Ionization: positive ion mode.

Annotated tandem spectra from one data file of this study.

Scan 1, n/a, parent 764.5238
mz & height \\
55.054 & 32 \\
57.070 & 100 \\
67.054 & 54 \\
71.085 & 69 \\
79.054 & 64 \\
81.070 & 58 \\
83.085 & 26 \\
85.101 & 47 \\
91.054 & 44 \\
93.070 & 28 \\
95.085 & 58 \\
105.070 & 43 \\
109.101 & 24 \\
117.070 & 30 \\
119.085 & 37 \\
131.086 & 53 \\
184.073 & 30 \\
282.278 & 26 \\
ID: [M+H]+ of PE 38:6, C43H74NO8P.

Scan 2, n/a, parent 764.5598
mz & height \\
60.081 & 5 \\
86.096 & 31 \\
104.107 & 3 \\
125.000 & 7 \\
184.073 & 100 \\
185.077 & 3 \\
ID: Peaks explained: 184.073 C5H15NO4P+, 86.096 C5H12N+. [M+H]+ of PC O-36:6, C44H78NO7P (rule-based lipid annotation).

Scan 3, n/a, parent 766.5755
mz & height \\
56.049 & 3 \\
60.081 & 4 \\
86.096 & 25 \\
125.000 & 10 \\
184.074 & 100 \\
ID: Fragments: 184.074 C5H15NO4P+, 125.000 C2H6O4P+, 86.096 C5H12N+. Level 3: PC O-36:5 | C44H80NO7P | [M+H]+. Only the total of carbons and double bonds is known.

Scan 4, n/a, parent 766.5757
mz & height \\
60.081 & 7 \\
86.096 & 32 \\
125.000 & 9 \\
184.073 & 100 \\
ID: Fragments: 184.073 C5H15NO4P+, 86.096 C5H12N+. Lipid: PC O-36:5 (C44H80NO7P, [M+H]+).

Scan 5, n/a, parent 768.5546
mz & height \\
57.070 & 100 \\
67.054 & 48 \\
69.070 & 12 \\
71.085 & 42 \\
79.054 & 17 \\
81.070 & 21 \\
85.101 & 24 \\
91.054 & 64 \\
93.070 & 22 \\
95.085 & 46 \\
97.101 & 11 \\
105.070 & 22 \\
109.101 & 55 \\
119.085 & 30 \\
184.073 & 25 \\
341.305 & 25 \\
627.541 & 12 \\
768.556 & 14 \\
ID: Peaks explained: 91.054 C7H7+, 57.070 C4H9+. Ion formula C43H79NO8P+; adduct and structure open. Class: Glycerophospholipids.

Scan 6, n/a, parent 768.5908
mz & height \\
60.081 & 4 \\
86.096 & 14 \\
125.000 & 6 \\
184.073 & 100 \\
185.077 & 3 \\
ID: Assigned ions: 184.073 C5H15NO4P+, 86.096 C5H12N+. Lipid: PC O-36:4 (C44H82NO7P, [M+H]+).

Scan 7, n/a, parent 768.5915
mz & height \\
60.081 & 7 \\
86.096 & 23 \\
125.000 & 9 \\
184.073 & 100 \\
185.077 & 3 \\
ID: Main product ions: 184.073 C5H15NO4P+, 125.000 C2H6O4P+, 86.096 C5H12N+, 60.081 C3H10N+. ether phosphatidylcholine; PC O-36:4; C44H82NO7P; [M+H]+.

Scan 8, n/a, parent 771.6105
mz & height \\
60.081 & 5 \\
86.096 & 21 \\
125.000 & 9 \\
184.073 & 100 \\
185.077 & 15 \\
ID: Unknown.

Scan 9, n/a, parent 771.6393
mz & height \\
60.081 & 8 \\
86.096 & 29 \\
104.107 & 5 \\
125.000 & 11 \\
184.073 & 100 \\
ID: Fragment formulas: 184.073 C5H15NO4P+, 125.000 C2H6O4P+, 86.096 C5H12N+. [M+H]+ of SM 39:2;O2, C44H87N2O6P (rule-based lipid annotation).

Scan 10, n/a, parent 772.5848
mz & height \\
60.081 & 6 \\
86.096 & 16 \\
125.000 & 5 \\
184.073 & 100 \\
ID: Fragments: 184.073 C5H15NO4P+, 125.000 C2H6O4P+, 86.096 C5H12N+, 60.081 C3H10N+. Ion formula C43H83NO8P+; adduct and structure open. Class: Glycerophospholipids.

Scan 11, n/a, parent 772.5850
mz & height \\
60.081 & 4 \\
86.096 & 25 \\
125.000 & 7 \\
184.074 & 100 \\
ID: Peaks explained: 184.074 C5H15NO4P+, 125.000 C2H6O4P+, 86.096 C5H12N+. Ion formula C43H83NO8P+; adduct and structure open. Class: Glycerophospholipids.

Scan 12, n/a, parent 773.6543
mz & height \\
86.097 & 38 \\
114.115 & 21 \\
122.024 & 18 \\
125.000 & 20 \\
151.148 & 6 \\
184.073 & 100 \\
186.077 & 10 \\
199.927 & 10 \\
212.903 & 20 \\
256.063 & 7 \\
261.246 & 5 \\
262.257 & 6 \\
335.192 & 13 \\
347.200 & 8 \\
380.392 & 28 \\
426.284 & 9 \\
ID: Fragments: 184.073 C5H15NO4P+, 151.148 C11H19+, 125.000 C2H6O4P+, 122.024 C6H4NO2+, 86.097 C5H12N+. Fragments are those of a sphingomyelin. Mass fits SM 39:1;O2, C44H89N2O6P, as [M+H]+.

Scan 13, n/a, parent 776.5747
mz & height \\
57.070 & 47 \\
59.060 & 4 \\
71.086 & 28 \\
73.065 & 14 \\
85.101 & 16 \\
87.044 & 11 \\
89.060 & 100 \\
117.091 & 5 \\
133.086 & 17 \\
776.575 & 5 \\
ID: Peaks explained: 89.060 C4H9O2+, 71.086 C5H11+, 57.070 C4H9+. Likely formula C38H78O14 ([M+NH4]+, ion C38H82NO14+). Class: Organooxygen compounds.
Structure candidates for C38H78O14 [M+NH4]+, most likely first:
  CCCCCCCCCCCCOCCOCCOCCOCCOCCOCCOCCOCCOCCOCCOCCOCCOCCO (47%)
  something else (53%)

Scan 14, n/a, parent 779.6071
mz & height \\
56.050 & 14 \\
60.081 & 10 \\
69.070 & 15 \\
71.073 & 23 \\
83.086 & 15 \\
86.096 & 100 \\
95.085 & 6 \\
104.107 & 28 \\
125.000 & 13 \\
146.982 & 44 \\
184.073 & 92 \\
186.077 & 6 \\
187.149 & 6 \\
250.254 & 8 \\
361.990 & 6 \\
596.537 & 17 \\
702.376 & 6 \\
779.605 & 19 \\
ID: Main product ions: 146.982 C2H5NaO4P+, 104.107 C5H14NO+, 86.096 C5H12N+, 83.086 C6H11+. Ion formula C43H85N2NaO6P+; adduct and structure open. Class: Sphingolipids.

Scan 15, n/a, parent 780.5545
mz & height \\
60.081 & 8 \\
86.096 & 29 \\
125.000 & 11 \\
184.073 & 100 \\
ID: Main product ions: 184.073 C5H15NO4P+, 86.096 C5H12N+. phosphatidylcholine; PC 36:5; C44H78NO8P; [M+H]+.

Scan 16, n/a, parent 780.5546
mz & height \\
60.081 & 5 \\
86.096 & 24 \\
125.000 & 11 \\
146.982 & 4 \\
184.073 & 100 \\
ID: Peaks explained: 184.073 C5H15NO4P+, 125.000 C2H6O4P+, 86.096 C5H12N+. Ion formula C44H79NO8P+; adduct and structure open.

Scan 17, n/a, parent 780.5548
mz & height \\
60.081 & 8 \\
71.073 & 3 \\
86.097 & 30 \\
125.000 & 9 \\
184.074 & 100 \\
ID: Peaks explained: 184.074 C5H15NO4P+, 125.000 C2H6O4P+, 86.097 C5H12N+, 60.081 C3H10N+. Ion formula C44H79NO8P+; adduct and structure open. Class: Glycerophospholipids.

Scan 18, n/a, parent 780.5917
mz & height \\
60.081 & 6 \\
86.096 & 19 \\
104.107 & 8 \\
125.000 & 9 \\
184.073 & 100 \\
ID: Fragment formulas: 184.073 C5H15NO4P+, 86.096 C5H12N+. Ion formula C45H83NO7P+; adduct and structure open. Class: Glycerophospholipids.

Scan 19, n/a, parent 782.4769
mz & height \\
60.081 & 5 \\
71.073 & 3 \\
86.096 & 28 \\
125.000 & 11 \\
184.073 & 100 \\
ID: Fragment formulas: 184.073 C5H15NO4P+, 125.000 C2H6O4P+, 86.096 C5H12N+, 60.081 C3H10N+. Level 4: C45H69NO8P+.

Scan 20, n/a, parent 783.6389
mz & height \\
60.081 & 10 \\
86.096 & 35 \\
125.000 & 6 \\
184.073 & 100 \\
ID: Lipid: SM 40:3;O2 (C45H87N2O6P, [M+H]+).

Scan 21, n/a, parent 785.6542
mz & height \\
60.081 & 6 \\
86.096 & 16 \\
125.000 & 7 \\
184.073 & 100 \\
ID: Peaks explained: 184.073 C5H15NO4P+, 125.000 C2H6O4P+, 86.096 C5H12N+. sphingomyelin; SM 40:2;O2; C45H89N2O6P; [M+H]+. Sum composition; the individual chains are not resolved.

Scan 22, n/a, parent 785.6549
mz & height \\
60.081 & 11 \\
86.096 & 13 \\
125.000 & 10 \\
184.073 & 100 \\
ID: Assigned ions: 184.073 C5H15NO4P+, 86.096 C5H12N+, 60.081 C3H10N+. Level 3: SM 40:2;O2 | C45H89N2O6P | [M+H]+.

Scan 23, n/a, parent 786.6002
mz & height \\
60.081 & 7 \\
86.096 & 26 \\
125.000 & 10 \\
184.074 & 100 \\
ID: Fragment formulas: 184.074 C5H15NO4P+, 125.000 C2H6O4P+, 86.096 C5H12N+. PC 36:2, C44H84NO8P, [M+H]+; phosphatidylcholine by its class-specific fragments.

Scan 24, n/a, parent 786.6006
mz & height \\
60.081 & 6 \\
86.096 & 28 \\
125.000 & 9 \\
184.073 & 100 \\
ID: Peaks explained: 184.073 C5H15NO4P+, 86.096 C5H12N+. [M+H]+ of PC 36:2, C44H84NO8P (rule-based lipid annotation).

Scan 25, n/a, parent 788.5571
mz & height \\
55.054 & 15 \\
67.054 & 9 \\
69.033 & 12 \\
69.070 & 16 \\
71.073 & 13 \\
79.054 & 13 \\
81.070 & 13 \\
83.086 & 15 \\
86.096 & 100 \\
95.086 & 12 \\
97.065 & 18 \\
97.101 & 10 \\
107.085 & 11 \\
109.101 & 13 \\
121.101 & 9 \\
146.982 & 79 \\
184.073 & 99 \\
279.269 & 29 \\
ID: Ion formula C44H80NNaO7P+; adduct and structure open. Class: Glycerophospholipids.

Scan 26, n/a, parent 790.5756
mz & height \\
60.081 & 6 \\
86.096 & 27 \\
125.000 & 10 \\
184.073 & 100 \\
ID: Peaks explained: 184.073 C5H15NO4P+, 125.000 C2H6O4P+, 86.096 C5H12N+, 60.081 C3H10N+. ether phosphatidylcholine; PC O-38:7; C46H80NO7P; [M+H]+.

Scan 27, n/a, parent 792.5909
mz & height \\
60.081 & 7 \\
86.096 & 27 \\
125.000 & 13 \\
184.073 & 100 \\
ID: Main product ions: 184.073 C5H15NO4P+, 125.000 C2H6O4P+, 86.096 C5H12N+, 60.081 C3H10N+. ether phosphatidylcholine; PC O-38:6; C46H82NO7P; [M+H]+.

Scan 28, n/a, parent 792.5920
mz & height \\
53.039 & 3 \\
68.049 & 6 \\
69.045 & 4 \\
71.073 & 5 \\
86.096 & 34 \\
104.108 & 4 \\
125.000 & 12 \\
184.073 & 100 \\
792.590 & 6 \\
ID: Peaks explained: 184.073 C5H15NO4P+, 86.096 C5H12N+. Lipid: PC O-38:6 (C46H82NO7P, [M+H]+).

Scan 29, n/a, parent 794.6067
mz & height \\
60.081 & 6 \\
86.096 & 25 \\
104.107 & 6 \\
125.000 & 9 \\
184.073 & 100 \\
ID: ether phosphatidylcholine; PC O-38:5; C46H84NO7P; [M+H]+.
